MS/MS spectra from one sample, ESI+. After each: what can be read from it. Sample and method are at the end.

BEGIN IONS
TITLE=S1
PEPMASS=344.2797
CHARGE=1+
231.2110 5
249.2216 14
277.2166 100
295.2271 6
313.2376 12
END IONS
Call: Composition C19H38NO4+; not identified further. Confidence 1.00. Elutes at 640 s.
Annotated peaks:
231.2110: C17H27+
249.2216: C17H29O+ (C2H9NO3 lost)
277.2166: C18H29O2+ (CH9NO2 lost)
295.2271: C18H31O3+ (CH7NO lost)
313.2376: C18H33O4+ (CH5N lost)

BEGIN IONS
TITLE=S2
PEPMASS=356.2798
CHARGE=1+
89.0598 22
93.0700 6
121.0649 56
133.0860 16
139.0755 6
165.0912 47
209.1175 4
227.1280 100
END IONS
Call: Composition C20H38NO4+; not identified further. Likely class: Benzene and substituted derivatives. Confidence 1.00. Elutes at 621 s.
Annotated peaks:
93.0700: C7H9+
121.0649: C8H9O+
139.0755: C8H11O2+
165.0912: C10H13O2+
227.1280: C12H19O4+

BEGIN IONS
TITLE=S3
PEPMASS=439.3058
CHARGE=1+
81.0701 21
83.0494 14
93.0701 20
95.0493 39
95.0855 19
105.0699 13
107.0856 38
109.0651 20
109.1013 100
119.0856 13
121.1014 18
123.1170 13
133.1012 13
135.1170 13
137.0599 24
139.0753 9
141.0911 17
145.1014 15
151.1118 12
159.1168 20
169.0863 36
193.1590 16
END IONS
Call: Composition C25H43O6+; not identified further. Confidence 0.99. Elutes at 641 s.
Annotated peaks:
81.0701: C6H9+
83.0494: C5H7O+
93.0701: C7H9+
95.0493: C6H7O+
95.0855: C7H11+
105.0699: C8H9+
107.0856: C8H11+
109.0651: C7H9O+
109.1013: C8H13+
119.0856: C9H11+
123.1170: C9H15+
135.1170: C10H15+
137.0599: C8H9O2+
139.0753: C8H11O2+
141.0911: C8H13O2+
151.1118: C10H15O+
159.1168: C12H15+
169.0863: C9H13O3+
193.1590: C13H21O+

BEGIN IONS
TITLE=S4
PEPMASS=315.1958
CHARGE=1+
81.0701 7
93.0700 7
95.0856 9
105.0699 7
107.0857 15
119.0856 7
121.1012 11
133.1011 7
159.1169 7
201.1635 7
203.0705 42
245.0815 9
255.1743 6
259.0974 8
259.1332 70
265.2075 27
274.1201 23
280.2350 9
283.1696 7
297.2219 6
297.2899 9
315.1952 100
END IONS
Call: Composition C20H27O3+; not identified further. Confidence 0.99. Elutes at 629 s.
Annotated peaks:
81.0701: C6H9+
93.0700: C7H9+
95.0856: C7H11+
105.0699: C8H9+
107.0857: C8H11+
119.0856: C9H11+
159.1169: C12H15+
201.1635: C15H21+
203.0705: C12H11O3+
255.1743: C18H23O+ (C2H4O2 lost)
259.1332: C16H19O3+ (C4H8 lost)
283.1696: C19H23O2+ (CH4O lost)
315.1952: C20H27O3+ precursor

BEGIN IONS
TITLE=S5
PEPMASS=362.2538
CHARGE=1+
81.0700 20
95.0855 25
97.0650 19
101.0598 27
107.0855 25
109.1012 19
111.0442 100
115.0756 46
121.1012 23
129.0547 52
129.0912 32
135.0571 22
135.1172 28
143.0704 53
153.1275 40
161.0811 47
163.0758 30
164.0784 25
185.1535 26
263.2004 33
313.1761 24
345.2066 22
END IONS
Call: Likely formula C18H32O6 ([M+NH4]+, ion C18H36NO6+). Likely class: Fatty Acyls. Confidence 0.93. Elutes at 623 s.
Annotated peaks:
81.0700: C6H9+
95.0855: C7H11+
97.0650: C6H9O+
101.0598: C5H9O2+
107.0855: C8H11+
109.1012: C8H13+
111.0442: C6H7O2+
115.0756: C6H11O2+
129.0547: C6H9O3+
129.0912: C7H13O2+
135.1172: C10H15+
143.0704: C7H11O3+
153.1275: C10H17O+
161.0811: C7H13O4+
163.0758: C10H11O2+
185.1535: C11H21O2+
263.2004: C17H27O2+ (CH9NO4 lost)

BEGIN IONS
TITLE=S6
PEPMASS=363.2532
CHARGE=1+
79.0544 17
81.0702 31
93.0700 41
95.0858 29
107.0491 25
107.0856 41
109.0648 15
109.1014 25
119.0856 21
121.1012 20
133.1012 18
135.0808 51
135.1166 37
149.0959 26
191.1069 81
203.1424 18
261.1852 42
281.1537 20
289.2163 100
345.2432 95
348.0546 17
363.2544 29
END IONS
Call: Composition C22H35O4+; not identified further. Confidence 0.99. Elutes at 641 s.
Annotated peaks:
79.0544: C6H7+
81.0702: C6H9+
93.0700: C7H9+
95.0858: C7H11+
107.0491: C7H7O+
107.0856: C8H11+
109.0648: C7H9O+
109.1014: C8H13+
119.0856: C9H11+
135.0808: C9H11O+
135.1166: C10H15+
149.0959: C10H13O+
191.1069: C12H15O2+
203.1424: C14H19O+
261.1852: C17H25O2+
289.2163: C19H29O2+ (C3H6O2 lost)
345.2432: C22H33O3+ (H2O lost)
363.2544: C22H35O4+ precursor

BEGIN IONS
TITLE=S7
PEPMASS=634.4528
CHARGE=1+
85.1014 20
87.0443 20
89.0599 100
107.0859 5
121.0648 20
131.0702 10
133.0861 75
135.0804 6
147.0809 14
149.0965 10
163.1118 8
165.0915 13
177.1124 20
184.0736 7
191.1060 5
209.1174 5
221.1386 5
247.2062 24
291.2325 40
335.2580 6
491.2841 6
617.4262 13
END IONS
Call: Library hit: Nonoxynol-9; C33H60O10; [M+NH4]+; CCCCCCCCCc1ccc(OCCOCCOCCOCCOCCOCCOCCOCCOCCO)cc1. Elutes at 633 s.
Annotated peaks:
85.1014: C6H13+ from *CCCCCC
87.0443: C4H7O2+
89.0599: C4H9O2+ from *CCOCCO
121.0648: C8H9O+
131.0702: C6H11O3+
135.0804: C9H11O+
147.0809: C10H11O+
149.0965: C10H13O+
163.1118: C11H15O+
165.0915: C10H13O2+
177.1124: C8H17O4+ from *CCOCCOCCOCCO
191.1060: C12H15O2+
209.1174: C12H17O3+
221.1386: C10H21O5+ from *CCOCCOCCOCCOCCO
247.2062: C17H27O+ from *CCOc1ccc(CCCCCCCCC)cc1
291.2325: C19H31O2+ from *CCOCCOc1ccc(CCCCCCCCC)cc1
335.2580: C21H35O3+ from *CCOCCOCCOc1ccc(CCCCCCCCC)cc1
491.2841: C24H43O10+ from *c1ccc(OCCOCCOCCOCCOCCOCCOCCOCCOCCO)cc1
617.4262: C33H61O10+ (NH3 lost)

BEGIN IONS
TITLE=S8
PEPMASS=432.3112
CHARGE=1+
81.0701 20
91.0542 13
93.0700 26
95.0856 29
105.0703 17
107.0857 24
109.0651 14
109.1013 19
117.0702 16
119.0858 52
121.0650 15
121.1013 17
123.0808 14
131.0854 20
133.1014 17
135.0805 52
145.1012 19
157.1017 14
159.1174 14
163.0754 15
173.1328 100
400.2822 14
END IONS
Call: Composition C26H42NO4+; not identified further. Confidence 0.99. Elutes at 620 s.
Annotated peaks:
81.0701: C6H9+
91.0542: C7H7+
93.0700: C7H9+
95.0856: C7H11+
105.0703: C8H9+
107.0857: C8H11+
109.0651: C7H9O+
109.1013: C8H13+
117.0702: C9H9+
119.0858: C9H11+
121.0650: C8H9O+
123.0808: C8H11O+
131.0854: C10H11+
135.0805: C9H11O+
157.1017: C12H13+
159.1174: C12H15+
163.0754: C10H11O2+
173.1328: C13H17+

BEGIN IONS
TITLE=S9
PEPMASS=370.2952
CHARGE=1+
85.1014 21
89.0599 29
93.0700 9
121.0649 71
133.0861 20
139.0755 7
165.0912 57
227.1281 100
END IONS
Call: Likely formula C21H36O4 ([M+NH4]+, ion C21H40NO4+). Confidence 0.99. Elutes at 637 s.
Structure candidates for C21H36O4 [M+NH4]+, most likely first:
CCCCCCC(C)(C)c1ccc(OCCOCCOCCO)cc1 (29%)
other (71%)
Annotated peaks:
85.1014: C6H13+
93.0700: C7H9+
121.0649: C8H9O+
139.0755: C8H11O2+
165.0912: C10H13O2+
227.1281: C12H19O4+

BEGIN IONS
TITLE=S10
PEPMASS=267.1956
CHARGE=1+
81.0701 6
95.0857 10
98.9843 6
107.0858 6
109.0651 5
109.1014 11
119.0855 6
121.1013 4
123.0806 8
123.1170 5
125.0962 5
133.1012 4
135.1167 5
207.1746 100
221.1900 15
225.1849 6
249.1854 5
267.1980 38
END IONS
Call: Composition C16H27O3+; not identified further. Confidence 1.00. Elutes at 635 s.
Annotated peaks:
81.0701: C6H9+
95.0857: C7H11+
107.0858: C8H11+
109.0651: C7H9O+
109.1014: C8H13+
119.0855: C9H11+
123.0806: C8H11O+
123.1170: C9H15+
125.0962: C8H13O+
135.1167: C10H15+
207.1746: C14H23O+ (C2H4O2 lost)
221.1900: C15H25O+ (CH2O2 lost)
225.1849: C14H25O2+ (C2H2O lost)
249.1854: C16H25O2+ (H2O lost)
267.1980: C16H27O3+ precursor

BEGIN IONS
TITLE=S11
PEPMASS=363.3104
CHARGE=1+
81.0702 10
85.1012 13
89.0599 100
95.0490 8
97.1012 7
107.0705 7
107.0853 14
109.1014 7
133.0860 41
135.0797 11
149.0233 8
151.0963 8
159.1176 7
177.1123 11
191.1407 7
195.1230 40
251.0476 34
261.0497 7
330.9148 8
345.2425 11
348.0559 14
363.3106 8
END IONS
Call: Likely formula C20H42O5 ([M+H]+, ion C20H43O5+). Likely class: Organooxygen compounds. Confidence 0.95. Elutes at 647 s.
Structure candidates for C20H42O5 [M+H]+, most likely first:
3,6,9,12-Tetraoxatetracosan-1-ol, CCCCCCCCCCCCOCCOCCOCCOCCO (49%)
2-[2-[2-[2-(3-methylundecoxy)ethoxy]ethoxy]ethoxy]ethanol, CCCCCCCCC(C)CCOCCOCCOCCOCCO (4%)
other (47%)
Annotated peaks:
81.0702: C6H9+
85.1012: C6H13+
95.0490: C6H7O+
97.1012: C7H13+
107.0705: C4H11O3+
107.0853: C8H11+
109.1014: C8H13+
135.0797: C9H11O+
151.0963: C6H15O4+
159.1176: C12H15+
195.1230: C8H19O5+
363.3106: C20H43O5+ precursor

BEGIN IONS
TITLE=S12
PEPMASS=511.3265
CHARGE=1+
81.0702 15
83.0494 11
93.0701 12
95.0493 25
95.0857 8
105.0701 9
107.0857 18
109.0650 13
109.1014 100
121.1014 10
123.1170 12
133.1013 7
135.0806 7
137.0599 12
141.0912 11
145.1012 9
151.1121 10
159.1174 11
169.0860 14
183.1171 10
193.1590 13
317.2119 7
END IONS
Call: Likely formula C28H46O8 ([M+H]+, ion C28H47O8+). Confidence 0.93. Elutes at 637 s.
Annotated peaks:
81.0702: C6H9+
83.0494: C5H7O+
93.0701: C7H9+
95.0493: C6H7O+
95.0857: C7H11+
105.0701: C8H9+
107.0857: C8H11+
109.0650: C7H9O+
109.1014: C8H13+
123.1170: C9H15+
135.0806: C9H11O+
137.0599: C8H9O2+
141.0912: C8H13O2+
151.1121: C10H15O+
159.1174: C12H15+
169.0860: C9H13O3+
183.1171: C14H15+
193.1590: C13H21O+
317.2119: C20H29O3+

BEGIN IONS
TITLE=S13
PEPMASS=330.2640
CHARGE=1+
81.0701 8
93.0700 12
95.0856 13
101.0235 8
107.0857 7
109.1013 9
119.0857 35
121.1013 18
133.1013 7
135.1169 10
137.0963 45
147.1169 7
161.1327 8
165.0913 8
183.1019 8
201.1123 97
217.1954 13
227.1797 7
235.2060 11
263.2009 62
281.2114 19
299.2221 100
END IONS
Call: Composition C18H36NO4+; not identified further. Confidence 1.00. Elutes at 636 s.
Annotated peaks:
81.0701: C6H9+
93.0700: C7H9+
95.0856: C7H11+
101.0235: C4H5O3+
107.0857: C8H11+
109.1013: C8H13+
119.0857: C9H11+
135.1169: C10H15+
137.0963: C9H13O+
147.1169: C11H15+
161.1327: C12H17+
165.0913: C10H13O2+
201.1123: C10H17O4+
217.1954: C16H25+
227.1797: C17H23+
235.2060: C16H27O+ (C2H9NO3 lost)
263.2009: C17H27O2+ (CH9NO2 lost)
281.2114: C17H29O3+ (CH7NO lost)
299.2221: C17H31O4+ (CH5N lost)

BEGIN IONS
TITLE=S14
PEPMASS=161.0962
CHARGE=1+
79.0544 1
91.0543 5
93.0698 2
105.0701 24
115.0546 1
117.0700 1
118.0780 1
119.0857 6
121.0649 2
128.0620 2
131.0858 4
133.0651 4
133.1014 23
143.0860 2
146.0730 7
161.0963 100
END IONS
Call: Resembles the [M+H]+ spectrum of 4-Phenyl-3-buten-2-one (CC(=O)C=Cc1ccccc1, m/z 147.0804); the precursor differs by +CH2. Formula C11H12O, [M+H]+. Most simply one more CH2 (methylated form or homolog), position undetermined. The link is tentative. Elutes at 619 s.
Annotated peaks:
79.0544: C6H7+ (C5H6O lost)
91.0543: C7H7+ (C4H6O lost)
93.0698: C7H9+ (C4H4O lost)
105.0701: C8H9+ (C3H4O lost)
115.0546: C9H7+ (C2H6O lost)
117.0700: C9H9+ (C2H4O lost)
119.0857: C9H11+ (C2H2O lost)
121.0649: C8H9O+ (C3H4 lost)
131.0858: C10H11+ (CH2O lost)
143.0860: C11H11+ (H2O lost)
146.0730: C10H10O+•
161.0963: C11H13O+ precursor

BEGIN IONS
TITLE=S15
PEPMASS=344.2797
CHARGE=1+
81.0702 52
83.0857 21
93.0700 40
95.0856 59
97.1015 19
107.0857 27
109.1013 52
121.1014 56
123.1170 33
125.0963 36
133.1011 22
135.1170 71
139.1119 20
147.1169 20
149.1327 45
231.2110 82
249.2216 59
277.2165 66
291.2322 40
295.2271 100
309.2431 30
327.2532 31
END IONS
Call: Likely formula C19H34O4 ([M+NH4]+, ion C19H38NO4+). Confidence 0.97. Elutes at 620 s.
Annotated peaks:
81.0702: C6H9+
83.0857: C6H11+
93.0700: C7H9+
95.0856: C7H11+
97.1015: C7H13+
107.0857: C8H11+
109.1013: C8H13+
123.1170: C9H15+
125.0963: C8H13O+
135.1170: C10H15+
139.1119: C9H15O+
147.1169: C11H15+
149.1327: C11H17+
231.2110: C17H27+
249.2216: C17H29O+ (C2H9NO3 lost)
277.2165: C18H29O2+ (CH9NO2 lost)
291.2322: C19H31O2+ (2 H2O + NH3 lost)
295.2271: C18H31O3+ (CH7NO lost)
309.2431: C19H33O3+ (H2O + NH3 lost)
327.2532: C19H35O4+ (NH3 lost)

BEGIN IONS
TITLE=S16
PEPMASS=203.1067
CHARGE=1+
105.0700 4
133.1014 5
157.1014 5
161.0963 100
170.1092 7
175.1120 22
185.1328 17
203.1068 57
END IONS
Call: Composition C13H15O2+; not identified further. Confidence 1.00. Elutes at 619 s.
Annotated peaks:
105.0700: C8H9+ (C5H6O2 lost)
157.1014: C12H13+ (CH2O2 lost)
161.0963: C11H13O+ (C2H2O lost)
175.1120: C12H15O+ (CO lost)
203.1068: C13H15O2+ precursor

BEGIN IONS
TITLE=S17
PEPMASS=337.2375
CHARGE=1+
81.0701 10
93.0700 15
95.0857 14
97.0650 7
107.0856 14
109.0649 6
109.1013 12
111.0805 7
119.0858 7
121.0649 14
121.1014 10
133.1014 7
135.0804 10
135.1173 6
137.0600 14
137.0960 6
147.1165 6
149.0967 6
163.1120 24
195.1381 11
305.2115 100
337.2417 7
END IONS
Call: Composition C20H33O4+; not identified further. Confidence 1.00. Elutes at 624 s.
Annotated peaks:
81.0701: C6H9+
93.0700: C7H9+
95.0857: C7H11+
97.0650: C6H9O+
107.0856: C8H11+
109.0649: C7H9O+
109.1013: C8H13+
111.0805: C7H11O+
119.0858: C9H11+
121.0649: C8H9O+
135.0804: C9H11O+
135.1173: C10H15+
137.0600: C8H9O2+
137.0960: C9H13O+
147.1165: C11H15+
149.0967: C10H13O+
163.1120: C11H15O+
195.1381: C12H19O2+
305.2115: C19H29O3+ (CH4O lost)
337.2417: C20H33O4+ precursor

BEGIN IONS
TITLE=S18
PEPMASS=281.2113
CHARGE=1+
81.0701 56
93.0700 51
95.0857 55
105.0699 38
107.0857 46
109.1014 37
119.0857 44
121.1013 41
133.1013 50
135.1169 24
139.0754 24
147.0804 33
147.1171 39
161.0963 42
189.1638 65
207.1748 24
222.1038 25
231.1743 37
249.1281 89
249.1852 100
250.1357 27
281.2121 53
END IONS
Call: Composition C17H29O3+; not identified further. Confidence 0.99. Elutes at 639 s.
Annotated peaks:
81.0701: C6H9+
93.0700: C7H9+
95.0857: C7H11+
105.0699: C8H9+
107.0857: C8H11+
109.1014: C8H13+
119.0857: C9H11+
135.1169: C10H15+
139.0754: C8H11O2+
147.0804: C10H11O+
147.1171: C11H15+
189.1638: C14H21+ (C3H8O3 lost)
207.1748: C14H23O+ (C3H6O2 lost)
231.1743: C16H23O+ (CH6O2 lost)
249.1852: C16H25O2+ (CH4O lost)
281.2121: C17H29O3+ precursor

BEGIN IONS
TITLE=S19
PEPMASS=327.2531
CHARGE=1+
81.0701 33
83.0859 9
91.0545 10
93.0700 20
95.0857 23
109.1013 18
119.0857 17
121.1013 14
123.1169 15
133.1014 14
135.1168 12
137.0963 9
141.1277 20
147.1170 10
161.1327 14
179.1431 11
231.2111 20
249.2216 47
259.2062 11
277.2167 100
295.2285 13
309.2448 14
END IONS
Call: Likely formula C19H34O4 ([M+H]+, ion C19H35O4+). Confidence 0.84. Elutes at 638 s.
Annotated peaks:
81.0701: C6H9+
83.0859: C6H11+
91.0545: C7H7+
93.0700: C7H9+
95.0857: C7H11+
109.1013: C8H13+
119.0857: C9H11+
123.1169: C9H15+
135.1168: C10H15+
137.0963: C9H13O+
141.1277: C9H17O+
147.1170: C11H15+
161.1327: C12H17+
179.1431: C12H19O+
231.2111: C17H27+ (C2H8O4 lost)
249.2216: C17H29O+ (C2H6O3 lost)
259.2062: C18H27O+ (CH8O3 lost)
277.2167: C18H29O2+ (CH6O2 lost)

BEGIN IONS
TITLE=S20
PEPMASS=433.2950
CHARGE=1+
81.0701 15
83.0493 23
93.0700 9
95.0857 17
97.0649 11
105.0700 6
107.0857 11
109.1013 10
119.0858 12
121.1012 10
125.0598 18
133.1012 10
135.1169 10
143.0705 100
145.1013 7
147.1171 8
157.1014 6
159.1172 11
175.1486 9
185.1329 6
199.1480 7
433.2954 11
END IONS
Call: Composition C26H41O5+; not identified further. Confidence 1.00. Elutes at 643 s.
Annotated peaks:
81.0701: C6H9+
83.0493: C5H7O+
93.0700: C7H9+
95.0857: C7H11+
97.0649: C6H9O+
105.0700: C8H9+
107.0857: C8H11+
109.1013: C8H13+
119.0858: C9H11+
125.0598: C7H9O2+
135.1169: C10H15+
143.0705: C7H11O3+
147.1171: C11H15+
157.1014: C12H13+
159.1172: C12H15+
175.1486: C13H19+
185.1329: C14H17+
199.1480: C15H19+
433.2954: C26H41O5+ precursor

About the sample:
Source given for the study: Ocean Environmental Samples
Mass spectrometer: Q Exactive
Study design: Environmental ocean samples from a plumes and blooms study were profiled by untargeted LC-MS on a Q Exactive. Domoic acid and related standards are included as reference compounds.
Method: Q Exactive LC-MS
Title: 220420 PlumesBlooms EnvMetabOrbi
